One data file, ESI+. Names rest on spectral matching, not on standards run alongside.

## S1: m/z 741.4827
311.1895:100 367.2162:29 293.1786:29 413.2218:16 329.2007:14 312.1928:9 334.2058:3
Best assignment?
Unassigned. tR 420 s.

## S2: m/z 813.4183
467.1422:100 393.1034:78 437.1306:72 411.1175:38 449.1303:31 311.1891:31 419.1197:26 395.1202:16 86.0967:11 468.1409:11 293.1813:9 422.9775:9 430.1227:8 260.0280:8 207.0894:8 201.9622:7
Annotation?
No annotation. tR 420 s.

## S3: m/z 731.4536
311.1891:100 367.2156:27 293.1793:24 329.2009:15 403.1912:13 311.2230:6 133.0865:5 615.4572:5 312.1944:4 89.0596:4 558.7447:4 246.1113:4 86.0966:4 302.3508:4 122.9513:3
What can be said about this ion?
No annotation. tR 423 s.

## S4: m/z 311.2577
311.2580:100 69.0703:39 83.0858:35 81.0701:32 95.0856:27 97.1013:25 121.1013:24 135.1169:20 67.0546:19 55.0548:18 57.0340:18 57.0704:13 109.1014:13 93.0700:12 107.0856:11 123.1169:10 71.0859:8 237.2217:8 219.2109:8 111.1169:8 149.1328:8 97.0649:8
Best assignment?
Ion formula C19H35O3+; adduct and structure open. Class: Glycerolipids. tR 423 s.
Annotated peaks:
  55.0548 C4H7+
  57.0340 C3H5O+
  57.0704 C4H9+
  67.0546 C5H7+
  69.0703 C5H9+
  71.0859 C5H11+
  81.0701 C6H9+
  83.0858 C6H11+
  93.0700 C7H9+
  95.0856 C7H11+
  97.0649 C6H9O+
  97.1013 C7H13+
  107.0856 C8H11+
  109.1014 C8H13+
  111.1169 C8H15+
  121.1013 C9H13+
  123.1169 C9H15+
  135.1169 C10H15+
  149.1328 C11H17+
  219.2109 C16H27+ (loss of C3H8O3)
  237.2217 C16H29O+ (loss of C3H6O2)
  311.2580 C19H35O3+ precursor

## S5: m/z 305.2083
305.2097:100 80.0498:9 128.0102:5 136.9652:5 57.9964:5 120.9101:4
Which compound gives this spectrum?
No confident match or formula. tR 423 s.

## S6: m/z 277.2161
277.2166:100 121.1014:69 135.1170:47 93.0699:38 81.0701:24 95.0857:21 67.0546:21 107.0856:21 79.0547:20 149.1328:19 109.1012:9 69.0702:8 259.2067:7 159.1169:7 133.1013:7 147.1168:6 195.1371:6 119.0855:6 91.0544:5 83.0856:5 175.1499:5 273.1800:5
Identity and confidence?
Ion formula C18H29O2+; adduct and structure open. Class: Fatty Acyls. tR 424 s.
Annotated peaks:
  67.0546 C5H7+
  69.0702 C5H9+
  79.0547 C6H7+
  81.0701 C6H9+
  83.0856 C6H11+
  91.0544 C7H7+
  93.0699 C7H9+
  95.0857 C7H11+
  107.0856 C8H11+
  109.1012 C8H13+
  119.0855 C9H11+
  121.1014 C9H13+
  133.1013 C10H13+
  135.1170 C10H15+
  147.1168 C11H15+
  149.1328 C11H17+
  159.1169 C12H15+
  259.2067 C18H27O+ (loss of H2O)
  277.2166 C18H29O2+ precursor

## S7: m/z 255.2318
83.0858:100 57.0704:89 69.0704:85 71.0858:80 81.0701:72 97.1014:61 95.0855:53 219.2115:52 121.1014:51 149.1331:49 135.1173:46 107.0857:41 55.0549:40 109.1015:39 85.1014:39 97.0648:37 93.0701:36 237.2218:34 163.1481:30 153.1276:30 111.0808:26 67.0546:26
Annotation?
Ion formula C16H31O2+; adduct and structure open. tR 425 s.
Annotated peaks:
  55.0549 C4H7+
  57.0704 C4H9+
  67.0546 C5H7+
  69.0704 C5H9+
  71.0858 C5H11+
  81.0701 C6H9+
  83.0858 C6H11+
  85.1014 C6H13+
  93.0701 C7H9+
  95.0855 C7H11+
  97.0648 C6H9O+
  97.1014 C7H13+
  107.0857 C8H11+
  109.1015 C8H13+
  111.0808 C7H11O+
  121.1014 C9H13+
  135.1173 C10H15+
  153.1276 C10H17O+
  219.2115 C16H27+ (loss of 2 H2O)
  237.2218 C16H29O+ (loss of H2O)

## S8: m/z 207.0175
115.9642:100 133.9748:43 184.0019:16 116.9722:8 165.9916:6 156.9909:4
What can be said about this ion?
No annotation. tR 426 s.

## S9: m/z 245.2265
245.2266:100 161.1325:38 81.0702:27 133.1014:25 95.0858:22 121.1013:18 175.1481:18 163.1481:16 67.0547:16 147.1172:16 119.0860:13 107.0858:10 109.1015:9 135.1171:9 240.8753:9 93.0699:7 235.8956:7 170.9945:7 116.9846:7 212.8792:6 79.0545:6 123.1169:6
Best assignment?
Ion formula C18H29+; adduct and structure open. tR 427 s.
Candidates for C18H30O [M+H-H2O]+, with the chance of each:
  octadeca-7,9,12,15-tetraen-6-ol, CCC=CCC=CCC=CC=CC(O)CCCCC: 0.30
  octadeca-3,6,10,12-tetraen-9-ol, CCC=CCC=CCC(O)C=CC=CCCCCC: 0.06
  octadeca-4,6,9,12-tetraen-3-ol, CCCCCC=CCC=CCC=CC=CC(O)CC: 0.04
  not listed: 0.60
Annotated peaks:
  67.0547 C5H7+
  79.0545 C6H7+
  81.0702 C6H9+
  93.0699 C7H9+
  95.0858 C7H11+
  107.0858 C8H11+
  109.1015 C8H13+
  119.0860 C9H11+
  121.1013 C9H13+
  123.1169 C9H15+
  133.1014 C10H13+
  135.1171 C10H15+
  147.1172 C11H15+ (loss of C7H14)
  161.1325 C12H17+ (loss of C6H12)
  163.1481 C12H19+ (loss of C6H10)
  175.1481 C13H19+ (loss of C5H10)
  245.2266 C18H29+ precursor

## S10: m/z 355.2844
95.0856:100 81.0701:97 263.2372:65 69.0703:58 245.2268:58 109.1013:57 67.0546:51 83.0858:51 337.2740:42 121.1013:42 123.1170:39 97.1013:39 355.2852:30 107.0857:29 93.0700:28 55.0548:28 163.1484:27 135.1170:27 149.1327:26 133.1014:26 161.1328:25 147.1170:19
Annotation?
C21H38O4, [M+H]+: MG 18:2 or an isomer (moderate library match). The chain is known only by its carbons and double bonds. tR 432 s.
Annotated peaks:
  81.0701 C6H9+
  83.0858 C6H11+
  93.0700 C7H9+
  95.0856 C7H11+
  97.1013 C7H13+
  107.0857 C8H11+
  109.1013 C8H13+
  121.1013 C9H13+
  123.1170 C9H15+
  133.1014 C10H13+
  135.1170 C10H15+
  147.1170 C11H15+
  149.1327 C11H17+
  161.1328 C12H17+
  163.1484 C12H19+
  245.2268 C18H29+
  263.2372 C18H31O+ (loss of C3H8O3)
  337.2740 C21H37O3+ (loss of H2O)
  355.2852 C21H39O4+ precursor

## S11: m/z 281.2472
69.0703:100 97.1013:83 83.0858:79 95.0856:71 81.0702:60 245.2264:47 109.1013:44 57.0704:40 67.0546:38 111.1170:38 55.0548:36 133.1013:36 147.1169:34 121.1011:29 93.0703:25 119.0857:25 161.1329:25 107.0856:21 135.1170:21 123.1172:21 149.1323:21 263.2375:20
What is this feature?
Ion formula C18H33O2+; adduct and structure open. Class: Fatty Acyls. tR 432 s.
Annotated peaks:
  55.0548 C4H7+
  57.0704 C4H9+
  67.0546 C5H7+
  69.0703 C5H9+
  81.0702 C6H9+
  83.0858 C6H11+
  93.0703 C7H9+
  95.0856 C7H11+
  97.1013 C7H13+
  107.0856 C8H11+
  109.1013 C8H13+
  111.1170 C8H15+
  119.0857 C9H11+
  121.1011 C9H13+
  123.1172 C9H15+
  133.1013 C10H13+
  135.1170 C10H15+
  147.1169 C11H15+
  149.1323 C11H17+
  245.2264 C18H29+ (loss of 2 H2O)
  263.2375 C18H31O+ (loss of H2O)

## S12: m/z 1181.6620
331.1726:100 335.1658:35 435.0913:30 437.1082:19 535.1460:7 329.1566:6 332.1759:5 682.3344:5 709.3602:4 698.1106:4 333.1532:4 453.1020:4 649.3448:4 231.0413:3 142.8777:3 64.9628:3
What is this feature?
No annotation. tR 435 s.

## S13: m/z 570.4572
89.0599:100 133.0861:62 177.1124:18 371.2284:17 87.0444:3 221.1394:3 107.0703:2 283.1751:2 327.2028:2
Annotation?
C29H64NO9+; most likely C29H60O9 as [M+NH4]+. No structure assigned. tR 435 s.
Candidates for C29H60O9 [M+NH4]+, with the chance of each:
  CCCCCCCCCCCC(C)OCCOCCOCCOCCOCCOCCOCCOCCO: 0.26
  CCCCCCCCCCCCCOCCOCCOCCOCCOCCOCCOCCOCCO: 0.14
  CCCCCCCCCCC(CC)OCCOCCOCCOCCOCCOCCOCCOCCO (in silico): 0.04
  CCCCCCC(CCCCCC)OCCOCCOCCOCCOCCOCCOCCOCCO (in silico): 0.03
  not listed: 0.53
Annotated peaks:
  89.0599 C4H9O2+
  133.0861 C6H13O3+
  177.1124 C8H17O4+
  371.2284 C16H35O9+

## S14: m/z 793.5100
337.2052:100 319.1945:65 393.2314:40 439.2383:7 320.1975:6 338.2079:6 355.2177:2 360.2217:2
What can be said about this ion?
No annotation. tR 436 s.

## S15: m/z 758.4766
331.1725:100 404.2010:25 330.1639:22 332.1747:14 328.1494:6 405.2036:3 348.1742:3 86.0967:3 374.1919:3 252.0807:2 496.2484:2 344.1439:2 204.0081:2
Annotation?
No annotation. tR 436 s.

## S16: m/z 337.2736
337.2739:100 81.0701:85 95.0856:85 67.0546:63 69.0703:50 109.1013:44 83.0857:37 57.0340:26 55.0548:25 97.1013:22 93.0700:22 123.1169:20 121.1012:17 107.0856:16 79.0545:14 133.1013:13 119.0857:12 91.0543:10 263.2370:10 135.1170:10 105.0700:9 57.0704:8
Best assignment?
Ion formula C21H37O3+; adduct and structure open. tR 437 s.
Annotated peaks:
  55.0548 C4H7+
  57.0340 C3H5O+
  57.0704 C4H9+
  67.0546 C5H7+
  69.0703 C5H9+
  79.0545 C6H7+
  81.0701 C6H9+
  83.0857 C6H11+
  91.0543 C7H7+
  93.0700 C7H9+
  95.0856 C7H11+
  97.1013 C7H13+
  105.0700 C8H9+
  107.0856 C8H11+
  109.1013 C8H13+
  119.0857 C9H11+
  121.1012 C9H13+
  123.1169 C9H15+
  133.1013 C10H13+
  135.1170 C10H15+
  263.2370 C18H31O+ (loss of C3H6O2)
  337.2739 C21H37O3+ precursor

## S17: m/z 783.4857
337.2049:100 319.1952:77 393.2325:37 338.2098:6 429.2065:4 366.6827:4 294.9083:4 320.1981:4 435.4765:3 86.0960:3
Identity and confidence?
No confident match or formula. tR 439 s.

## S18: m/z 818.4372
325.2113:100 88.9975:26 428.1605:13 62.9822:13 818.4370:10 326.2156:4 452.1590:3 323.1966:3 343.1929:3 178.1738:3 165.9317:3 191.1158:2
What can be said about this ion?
Unassigned. tR 439 s.

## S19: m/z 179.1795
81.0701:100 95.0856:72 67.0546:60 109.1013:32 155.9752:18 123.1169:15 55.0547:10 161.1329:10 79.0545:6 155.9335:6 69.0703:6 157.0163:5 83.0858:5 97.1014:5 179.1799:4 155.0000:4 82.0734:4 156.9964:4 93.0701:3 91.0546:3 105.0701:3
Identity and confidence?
Ion formula C13H23+; adduct and structure open. tR 440 s.
Annotated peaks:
  55.0547 C4H7+
  67.0546 C5H7+
  69.0703 C5H9+
  79.0545 C6H7+
  81.0701 C6H9+ (loss of C7H14)
  83.0858 C6H11+ (loss of C7H12)
  95.0856 C7H11+ (loss of C6H12)
  97.1014 C7H13+ (loss of C6H10)
  109.1013 C8H13+ (loss of C5H10)
  123.1169 C9H15+ (loss of C4H8)
  179.1799 C13H23+ precursor

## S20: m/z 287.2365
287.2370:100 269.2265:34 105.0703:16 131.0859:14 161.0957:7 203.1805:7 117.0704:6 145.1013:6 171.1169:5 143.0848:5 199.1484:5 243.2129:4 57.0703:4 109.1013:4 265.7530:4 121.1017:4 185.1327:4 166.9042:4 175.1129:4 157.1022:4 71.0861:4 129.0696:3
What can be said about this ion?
Ion formula C20H31O+; adduct and structure open. tR 440 s.
Annotated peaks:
  57.0703 C4H9+
  71.0861 C5H11+
  105.0703 C8H9+
  109.1013 C8H13+
  117.0704 C9H9+
  121.1017 C9H13+
  129.0696 C10H9+
  131.0859 C10H11+
  143.0848 C11H11+
  145.1013 C11H13+
  157.1022 C12H13+
  161.0957 C11H13O+
  171.1169 C13H15+
  175.1129 C12H15O+
  185.1327 C14H17+
  199.1484 C15H19+ (loss of C5H12O)
  203.1805 C15H23+ (loss of C5H8O)
  269.2265 C20H29+ (loss of H2O)
  287.2370 C20H31O+ precursor

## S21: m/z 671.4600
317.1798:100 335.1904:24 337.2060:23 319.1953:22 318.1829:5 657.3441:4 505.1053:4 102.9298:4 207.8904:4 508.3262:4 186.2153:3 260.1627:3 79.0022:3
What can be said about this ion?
No confident match or formula. tR 444 s.

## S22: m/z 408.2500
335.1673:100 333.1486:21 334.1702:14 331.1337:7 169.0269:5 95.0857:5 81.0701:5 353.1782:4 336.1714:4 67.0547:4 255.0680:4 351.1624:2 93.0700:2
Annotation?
No annotation. tR 448 s.

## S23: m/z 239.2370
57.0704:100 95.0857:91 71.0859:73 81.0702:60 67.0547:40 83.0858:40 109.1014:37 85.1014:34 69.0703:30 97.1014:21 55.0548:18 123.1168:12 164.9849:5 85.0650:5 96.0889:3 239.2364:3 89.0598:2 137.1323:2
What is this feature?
Ion formula C16H31O+; adduct and structure open. Class: Fatty Acyls. tR 452 s.
Annotated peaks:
  55.0548 C4H7+
  57.0704 C4H9+
  67.0547 C5H7+
  69.0703 C5H9+
  71.0859 C5H11+
  81.0702 C6H9+
  83.0858 C6H11+
  85.0650 C5H9O+
  85.1014 C6H13+
  95.0857 C7H11+
  97.1014 C7H13+
  109.1014 C8H13+
  123.1168 C9H15+
  239.2364 C16H31O+ precursor

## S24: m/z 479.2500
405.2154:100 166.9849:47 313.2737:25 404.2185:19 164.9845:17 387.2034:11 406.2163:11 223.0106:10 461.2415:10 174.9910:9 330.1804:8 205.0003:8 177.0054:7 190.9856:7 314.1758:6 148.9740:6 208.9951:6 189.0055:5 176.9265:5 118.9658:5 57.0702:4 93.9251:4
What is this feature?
Unassigned. tR 453 s.

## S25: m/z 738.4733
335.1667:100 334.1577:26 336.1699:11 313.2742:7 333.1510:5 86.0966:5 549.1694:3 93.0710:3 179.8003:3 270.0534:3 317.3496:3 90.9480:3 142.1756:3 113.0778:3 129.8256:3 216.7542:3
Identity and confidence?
Not annotated. tR 453 s.

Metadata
Species: Mus musculus
MS platform: Q Exactive
Study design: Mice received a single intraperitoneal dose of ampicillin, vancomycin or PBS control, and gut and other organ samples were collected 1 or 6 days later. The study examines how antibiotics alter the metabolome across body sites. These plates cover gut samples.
Extract: methanol-water (1:1)
Material: ileum
Method: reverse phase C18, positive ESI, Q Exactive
Study: ABX 3D Mouse Plates 1-16
